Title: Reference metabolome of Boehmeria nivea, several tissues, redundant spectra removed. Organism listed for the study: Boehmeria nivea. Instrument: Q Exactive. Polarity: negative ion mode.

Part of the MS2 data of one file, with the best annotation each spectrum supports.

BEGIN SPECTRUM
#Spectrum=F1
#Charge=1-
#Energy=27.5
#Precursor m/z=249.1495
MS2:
mz=59.0138 int=4 C2H3O2-
mz=68.9959 int=1
mz=83.0502 int=2 C5H7O-
mz=95.0140 int=1 C5H3O2-
mz=97.0661 int=2 C6H9O-
mz=108.0214 int=1
mz=108.8744 int=1
mz=112.9856 int=2
mz=121.0298 int=1 C7H5O2-
mz=121.1024 int=1 C9H13-
mz=123.0088 int=1
mz=136.0167 int=1 C7H4O3-•
mz=137.0972 int=1 C9H13O-
mz=151.0033 int=1
mz=152.0116 int=1
mz=154.9737 int=1
mz=171.1180 int=1 C13H15-
mz=187.1492 int=11 C14H19-
mz=189.0391 int=1
mz=204.0426 int=4
mz=205.0865 int=1
mz=205.1594 int=1 C14H21O-
mz=219.0656 int=2
mz=234.0541 int=1
mz=249.1496 int=100 C15H21O3- precursor
END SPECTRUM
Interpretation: Composition C15H21O3-; not identified further. Class: Prenol lipids.

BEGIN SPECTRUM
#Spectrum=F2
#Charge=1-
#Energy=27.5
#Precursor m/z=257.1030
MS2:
mz=57.0344 int=3
mz=59.0138 int=100 C2H3O2-
mz=73.0293 int=1
mz=83.0501 int=1
mz=85.0293 int=2
mz=87.0087 int=1
mz=87.0452 int=1
mz=97.0657 int=3
mz=99.0731 int=1
mz=123.0811 int=1
mz=125.0971 int=9 C8H13O-
mz=130.0871 int=2
mz=141.0921 int=1
mz=143.0711 int=2
mz=151.1131 int=1
mz=153.0921 int=89 C9H13O2-
mz=154.0956 int=2
mz=155.1074 int=3
mz=167.1077 int=1
mz=171.1026 int=4
mz=185.1184 int=6 C10H17O3-
mz=195.1022 int=2
mz=197.0822 int=5 C10H13O4-
mz=213.1131 int=19 C11H17O4-
mz=215.0920 int=1
mz=239.1282 int=2
mz=257.1031 int=6 C12H17O6- precursor
END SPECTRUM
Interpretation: Composition C12H17O6-; not identified further.

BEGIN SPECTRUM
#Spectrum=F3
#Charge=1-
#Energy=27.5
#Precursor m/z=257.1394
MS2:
mz=55.0188 int=1
mz=57.0345 int=3
mz=59.0138 int=100 C2H3O2-
mz=69.0349 int=1
mz=71.0137 int=1
mz=71.0501 int=7 C4H7O-
mz=83.0502 int=1
mz=97.0657 int=4 C6H9O-
mz=99.0088 int=4
mz=100.8656 int=1
mz=123.0824 int=2
mz=125.0972 int=34 C8H13O-
mz=133.9008 int=1
mz=135.0273 int=1
mz=153.0919 int=3
mz=163.1129 int=11 C11H15O-
mz=179.1065 int=1
mz=181.1235 int=18 C11H17O2-
mz=195.1400 int=1
mz=207.1020 int=5
mz=225.1132 int=16 C12H17O4-
mz=239.1282 int=3
mz=257.1393 int=72 C13H21O5- precursor
END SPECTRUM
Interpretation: C13H21O5-; most likely C13H22O5 as [M-H]-. No structure assigned. Class: Keto acids and derivatives.
Structure candidates for C13H22O5 [M-H]-, most likely first: COC(=O)CCCCCCCC(=O)CCC(=O)O (in silico) (19%); other (81%)

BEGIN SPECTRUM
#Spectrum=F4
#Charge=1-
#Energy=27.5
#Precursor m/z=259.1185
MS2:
mz=57.0341 int=2
mz=59.0137 int=18 C2H3O2-
mz=71.0134 int=17 C3H3O2-
mz=72.9933 int=2
mz=73.0293 int=16 C3H5O2-
mz=83.0502 int=2
mz=84.0215 int=3
mz=85.0295 int=4 C4H5O2-
mz=111.0451 int=3
mz=125.0970 int=9 C8H13O-
mz=127.1127 int=5 C8H15O-
mz=137.0972 int=10 C9H13O-
mz=148.0404 int=6
mz=149.0971 int=4 C10H13O-
mz=151.1127 int=5 C10H15O-
mz=153.0925 int=9 C9H13O2-
mz=155.1078 int=100 C9H15O2-
mz=156.1113 int=4
mz=161.0970 int=11 C11H13O-
mz=162.1023 int=2
mz=165.0918 int=6 C10H13O2-
mz=171.1028 int=22 C9H15O3-
mz=179.1077 int=20 C11H15O2-
mz=181.0869 int=11 C10H13O3-
mz=183.1028 int=22 C10H15O3-
mz=185.1190 int=4
mz=195.1027 int=4 C11H15O3-
mz=197.1180 int=4
mz=199.0972 int=27 C10H15O4-
mz=213.1133 int=6 C11H17O4-
mz=215.1286 int=26 C11H19O4-
mz=217.1079 int=77 C10H17O5-
mz=218.1110 int=4
mz=223.0974 int=38 C12H15O4-
mz=241.1090 int=15 C12H17O5-
mz=259.1186 int=20 C12H19O6- precursor
END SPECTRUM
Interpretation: Composition C12H19O6-; not identified further.

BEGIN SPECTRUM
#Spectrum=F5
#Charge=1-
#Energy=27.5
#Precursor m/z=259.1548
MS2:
mz=71.0055 int=1
mz=80.0268 int=1
mz=81.0345 int=1
mz=83.0502 int=5 C5H7O-
mz=84.0216 int=3
mz=163.1128 int=5 C11H15O-
mz=165.1286 int=4
mz=191.1084 int=1
mz=209.1181 int=100 C12H17O3-
mz=210.1214 int=5
mz=227.1287 int=13 C12H19O4-
END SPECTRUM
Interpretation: C13H23O5-; most likely C13H24O5 as [M-H]-. No structure assigned.

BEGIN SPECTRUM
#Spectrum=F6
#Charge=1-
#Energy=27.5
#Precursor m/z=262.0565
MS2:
mz=57.0343 int=4 C3H5O-
mz=59.0135 int=4 C2H3O2-
mz=61.9882 int=3
mz=69.0344 int=5 C4H5O-
mz=70.0297 int=4 C3H4NO-
mz=71.0136 int=5 C3H3O2-
mz=85.0295 int=53 C4H5O2-
mz=86.0243 int=2
mz=87.0451 int=7 C4H7O2-
mz=87.9252 int=8
mz=96.0092 int=3
mz=96.0454 int=100 C5H6NO-
mz=97.0296 int=7 C5H5O2-
mz=99.0086 int=7 C4H3O3-
mz=103.9200 int=7
mz=104.9282 int=3
mz=111.0087 int=2
mz=112.0403 int=3
mz=112.9875 int=2
mz=113.9912 int=2
mz=115.0400 int=4
mz=120.0537 int=2
mz=128.0353 int=8 C5H6NO3-
mz=129.0193 int=13 C5H5O4-
mz=140.0348 int=4 C6H6NO3-
mz=141.0191 int=4
mz=142.0143 int=17 C5H4NO4-
mz=158.0456 int=22 C6H8NO4-
mz=159.0293 int=3
mz=182.0541 int=3
mz=199.9410 int=2
mz=202.0342 int=8
mz=219.0504 int=3
mz=220.1269 int=3
mz=223.8389 int=2
mz=262.0576 int=3 C9H12NO8- precursor
END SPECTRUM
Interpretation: C9H12NO8-; most likely C9H13NO8 as [M-H]-. No structure assigned.
Structure candidates for C9H13NO8 [M-H]-, most likely first: Ascorbalamic acid, O=C(O)C1CC(O)(C2(O)OCC(O)C2O)C(=O)N1 (27%); O=C1NC(=O)C(C2OC(CO)C(O)C(O)C2O)O1 (5%); other (68%)

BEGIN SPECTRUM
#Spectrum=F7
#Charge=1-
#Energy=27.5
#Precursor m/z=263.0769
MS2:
mz=59.0138 int=100 C2H3O2-
mz=71.0137 int=3
mz=83.0501 int=1
mz=94.0661 int=1
mz=96.9600 int=1
mz=107.0502 int=1
mz=111.0453 int=2
mz=121.0295 int=2
mz=121.0658 int=1
mz=124.0530 int=3
mz=134.0375 int=22 C8H6O2-•
mz=135.0452 int=11 C8H7O2-
mz=139.0767 int=1
mz=151.0764 int=3
mz=161.0606 int=1
mz=175.9774 int=1
mz=180.1023 int=1
mz=188.0469 int=1
mz=189.0919 int=2
mz=189.1275 int=1
mz=201.1281 int=2
mz=203.1086 int=1
mz=204.1150 int=2
mz=209.1179 int=2
mz=219.1023 int=2
mz=219.1391 int=2
mz=227.1282 int=1
mz=245.1552 int=1
END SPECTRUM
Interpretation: Ion C10H15O8-; neutral C10H16O8, RDBE 3; structure open.

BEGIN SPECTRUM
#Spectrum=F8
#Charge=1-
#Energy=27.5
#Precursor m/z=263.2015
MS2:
mz=59.0137 int=3 C2H3O2-
mz=71.0138 int=1 C3H3O2-
mz=219.2119 int=1 C16H27-
mz=245.1911 int=1 C17H25O-
mz=261.1856 int=1
mz=263.2014 int=100 C17H27O2- precursor
END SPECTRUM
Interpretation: Composition C17H27O2-; not identified further. Class: Fatty Acyls.

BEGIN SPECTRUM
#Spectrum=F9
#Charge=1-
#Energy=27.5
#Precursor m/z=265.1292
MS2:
mz=55.0187 int=6 C3H3O-
mz=57.0343 int=6 C3H5O-
mz=59.0138 int=81 C2H3O2-
mz=71.0138 int=100 C3H3O2-
mz=72.9930 int=4 C2HO3-
mz=73.0295 int=36 C3H5O2-
mz=75.0087 int=2
mz=79.9572 int=4
mz=80.9653 int=3
mz=83.0139 int=15 C4H3O2-
mz=85.0295 int=45 C4H5O2-
mz=87.0089 int=5 C3H3O3-
mz=87.0450 int=2
mz=89.0243 int=18 C3H5O3-
mz=95.0139 int=6 C5H3O2-
mz=96.9600 int=5
mz=97.0295 int=4
mz=99.0090 int=13 C4H3O3-
mz=101.0244 int=78 C4H5O3-
mz=101.0605 int=3
mz=113.0245 int=44 C5H5O3-
mz=119.0348 int=7 C4H7O4-
mz=125.0242 int=2
mz=137.0241 int=2
mz=143.0347 int=3
mz=159.0300 int=12
mz=161.0455 int=47 C6H9O5-
mz=168.8885 int=3
mz=175.0640 int=4
mz=186.8990 int=4
mz=204.1025 int=5
mz=205.0367 int=2
mz=212.0212 int=2
mz=221.0932 int=3
mz=248.1289 int=5
mz=265.1289 int=32 C11H21O7- precursor
END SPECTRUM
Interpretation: Composition C11H21O7-; not identified further. Class: Fatty Acyls.

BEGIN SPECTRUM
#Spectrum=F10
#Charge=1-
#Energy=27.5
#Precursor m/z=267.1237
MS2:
mz=57.0344 int=1
mz=59.0138 int=2
mz=84.0218 int=2
mz=96.9600 int=1
mz=205.1230 int=1
mz=223.1338 int=100 C13H19O3-
mz=224.1374 int=4
mz=249.1492 int=5
mz=267.1237 int=16 C14H19O5- precursor
END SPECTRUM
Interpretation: C14H19O5-; most likely C14H20O5 as [M-H]-. No structure assigned.

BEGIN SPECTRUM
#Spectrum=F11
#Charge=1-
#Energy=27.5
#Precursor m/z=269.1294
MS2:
mz=59.0137 int=1 C2H3O2-
mz=87.0088 int=1
mz=94.0297 int=1 C5H4NO-
mz=120.0456 int=2 C7H6NO-
mz=134.0614 int=1 C8H8NO-
mz=136.0766 int=1 C8H10NO-
mz=186.9563 int=1
mz=211.0873 int=2
mz=212.0591 int=1
mz=213.1037 int=1 C13H13N2O-
mz=225.0683 int=1 C13H9N2O2-
mz=225.1033 int=4 C14H13N2O-
mz=226.1076 int=1
mz=226.1263 int=1
mz=239.0826 int=4 C14H11N2O2-
mz=240.0887 int=1
mz=241.1346 int=3 C15H17N2O-
mz=251.1169 int=1
mz=253.0982 int=3 C15H13N2O2-
mz=254.1060 int=11 C15H14N2O2-•
mz=269.1294 int=100 C16H17N2O2- precursor
END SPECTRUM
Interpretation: C16H17N2O2-; most likely C16H18N2O2 as [M-H]-. No structure assigned.

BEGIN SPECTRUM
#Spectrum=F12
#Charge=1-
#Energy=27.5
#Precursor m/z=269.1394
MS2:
mz=57.0344 int=3
mz=59.0138 int=100 C2H3O2-
mz=71.0138 int=1
mz=87.0088 int=2
mz=97.0662 int=1
mz=99.0453 int=4 C5H7O2-
mz=109.0659 int=2
mz=121.0660 int=1
mz=163.1124 int=1
mz=165.1285 int=13 C11H17O-
mz=181.1227 int=1
mz=189.1282 int=2
mz=191.1077 int=3
mz=207.1389 int=20 C13H19O2-
mz=209.1181 int=24 C12H17O3-
mz=210.1207 int=1
mz=225.1493 int=13
mz=251.1289 int=13 C14H19O4-
mz=269.1392 int=88 C14H21O5- precursor
END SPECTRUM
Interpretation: Composition C14H21O5-; not identified further.

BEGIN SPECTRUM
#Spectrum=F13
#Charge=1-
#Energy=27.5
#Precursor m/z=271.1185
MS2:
mz=57.0345 int=13 C3H5O-
mz=59.0137 int=10 C2H3O2-
mz=67.0189 int=4 C4H3O-
mz=68.9983 int=51 C3HO2-
mz=69.0343 int=4
mz=71.0137 int=5 C3H3O2-
mz=81.0345 int=3
mz=83.0502 int=10 C5H7O-
mz=85.0295 int=15 C4H5O2-
mz=95.0500 int=5 C6H7O-
mz=97.0294 int=4
mz=97.0659 int=12 C6H9O-
mz=109.0657 int=4
mz=123.0818 int=6 C8H11O-
mz=125.0973 int=42 C8H13O-
mz=137.0970 int=4
mz=149.0969 int=6 C10H13O-
mz=151.1128 int=36 C10H15O-
mz=153.0922 int=23 C9H13O2-
mz=165.0924 int=5 C10H13O2-
mz=167.1078 int=16 C10H15O2-
mz=171.1023 int=5 C9H15O3-
mz=176.9880 int=3
mz=177.0923 int=15 C11H13O2-
mz=177.1283 int=7
mz=183.1020 int=3
mz=195.1026 int=100 C11H15O3-
mz=195.1390 int=6
mz=196.1053 int=4
mz=221.0961 int=3
mz=221.1182 int=62
mz=227.1289 int=39 C12H19O4-
mz=229.1435 int=5
mz=239.0940 int=4
mz=239.1286 int=30
mz=271.1186 int=40 C13H19O6- precursor
END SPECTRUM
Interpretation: C13H19O6-; most likely C13H20O6 as [M-H]-. No structure assigned.

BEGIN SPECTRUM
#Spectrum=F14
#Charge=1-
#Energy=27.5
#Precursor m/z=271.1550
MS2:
mz=57.0347 int=2
mz=59.0138 int=4 C2H3O2-
mz=67.0191 int=1
mz=71.0140 int=2
mz=80.0269 int=2
mz=81.0346 int=3
mz=83.0502 int=10 C5H7O-
mz=84.0215 int=3
mz=85.0295 int=5 C4H5O2-
mz=95.0504 int=1
mz=97.0299 int=2
mz=97.0660 int=1
mz=108.0218 int=1
mz=109.0660 int=5 C7H9O-
mz=110.0375 int=3
mz=123.0819 int=1
mz=125.0248 int=1
mz=125.0972 int=1
mz=142.0274 int=3
mz=149.0970 int=1
mz=167.1075 int=1
mz=171.1025 int=2
mz=175.1128 int=1
mz=177.1284 int=13 C12H17O-
mz=193.1232 int=2
mz=195.1027 int=3
mz=195.1389 int=9 C12H19O2-
mz=203.1079 int=2
mz=211.1336 int=2
mz=213.1131 int=3
mz=221.1181 int=100 C13H17O3-
mz=222.1216 int=4
mz=239.1288 int=39 C13H19O4-
mz=240.1312 int=2
mz=253.1441 int=1
mz=271.1548 int=23 C14H23O5- precursor
END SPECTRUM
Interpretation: C14H23O5-; most likely C14H24O5 as [M-H]-. No structure assigned.

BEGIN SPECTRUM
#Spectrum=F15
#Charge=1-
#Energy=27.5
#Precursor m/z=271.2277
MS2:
mz=57.0344 int=2 C3H5O-
mz=59.0137 int=4 C2H3O2-
mz=68.9958 int=1
mz=71.0139 int=1
mz=71.0501 int=9 C4H7O-
mz=85.0659 int=1 C5H9O-
mz=89.0247 int=1 C3H5O3-
mz=109.0292 int=1
mz=112.9856 int=1
mz=125.0251 int=1
mz=155.0002 int=1
mz=176.9879 int=2
mz=183.1753 int=8 C12H23O-
mz=197.1910 int=10 C13H25O-
mz=225.2222 int=18 C15H29O-
mz=226.2254 int=1
mz=241.0499 int=1
mz=253.2162 int=2
mz=271.2278 int=100 C16H31O3- precursor
END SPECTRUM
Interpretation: Composition C16H31O3-; not identified further. Class: Fatty Acyls.

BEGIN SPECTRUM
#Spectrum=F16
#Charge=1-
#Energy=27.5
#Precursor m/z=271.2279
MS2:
mz=89.0244 int=1
mz=125.0240 int=1
mz=197.1912 int=1
mz=223.2066 int=4 C15H27O-
mz=225.2222 int=61 C15H29O-
mz=226.2254 int=3
mz=253.2168 int=2
mz=271.2276 int=100 C16H31O3- precursor
END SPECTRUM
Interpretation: Composition C16H31O3-; not identified further. Class: Fatty Acyls.

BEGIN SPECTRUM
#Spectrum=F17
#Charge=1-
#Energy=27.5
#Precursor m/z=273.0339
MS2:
mz=59.0137 int=3
mz=79.9571 int=3
mz=96.9601 int=1
mz=169.0872 int=2
mz=193.0769 int=100 C13H9N2- (piece *c1ccc2nc(-c3ccccc3)[nH]c2c1)
mz=194.0802 int=5
mz=209.0717 int=1
mz=233.0578 int=2
mz=273.0337 int=93 C13H9N2O3S- precursor
END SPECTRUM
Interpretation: C13H10N2O3S, seen as [M-H]-; assigned to Ensulizole, O=S(=O)(O)c1ccc2nc(-c3ccccc3)[nH]c2c1. Class: Benzimidazoles.
Structure candidates for C13H10N2O3S [M-H]-, most likely first: Ensulizole, O=S(=O)(O)c1ccc2nc(-c3ccccc3)[nH]c2c1 (90%); other (10%)

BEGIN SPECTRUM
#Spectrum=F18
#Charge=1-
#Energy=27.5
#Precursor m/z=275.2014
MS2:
mz=59.0138 int=4 C2H3O2-
mz=71.0137 int=1 C3H3O2-
mz=177.1645 int=2 C13H21-
mz=231.2118 int=8 C17H27-
mz=232.2142 int=1
mz=257.1908 int=1
mz=275.2013 int=100 C18H27O2- precursor
END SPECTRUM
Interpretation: Composition C18H27O2-; not identified further. Class: Fatty Acyls.
